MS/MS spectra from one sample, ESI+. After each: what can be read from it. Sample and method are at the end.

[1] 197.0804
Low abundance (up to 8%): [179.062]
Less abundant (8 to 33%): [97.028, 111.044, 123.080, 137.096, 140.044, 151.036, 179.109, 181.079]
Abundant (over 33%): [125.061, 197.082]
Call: C10H13O4+; most likely C10H12O4 as [M+H]+. No structure assigned. Observed at 135 s.
Assigned peaks: 197.082 C10H13O4+ (precursor); 125.061 C7H9O2+ (loss of C3H4O2); 123.080 C8H11O+ (loss of C2H2O3); 111.044 C6H7O2+ (loss of C4H6O2); 97.028 C5H5O2+
Structure candidates for C10H12O4 [M+H]+, most likely first: Ethyl vanillate, CCOC(=O)c1ccc(O)c(OC)c1 37%; other 63%

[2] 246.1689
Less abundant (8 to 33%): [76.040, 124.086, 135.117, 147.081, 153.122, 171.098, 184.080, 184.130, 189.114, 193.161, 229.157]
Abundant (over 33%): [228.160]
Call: Ion formula C12H24NO4+; adduct and structure open. Observed at 202 s.
Assigned peaks: 228.160 C12H22NO3+ (loss of H2O); 147.081 C10H11O+ (loss of C2H13NO3); 135.117 C10H15+; 76.040 C2H6NO2+

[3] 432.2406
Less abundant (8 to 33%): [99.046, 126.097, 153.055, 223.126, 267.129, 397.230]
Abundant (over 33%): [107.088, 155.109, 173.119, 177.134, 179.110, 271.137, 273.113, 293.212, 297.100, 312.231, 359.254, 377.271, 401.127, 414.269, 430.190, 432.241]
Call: Unassigned. Observed at 226 s.

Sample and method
Source: Homo sapiens
Mass spectrometer: maXis
Preparation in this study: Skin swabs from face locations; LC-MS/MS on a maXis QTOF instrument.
Treatment: Colgate facial cleanser
Time: day 1, 24 hours after first use
Material: facial skin swab
Dataset: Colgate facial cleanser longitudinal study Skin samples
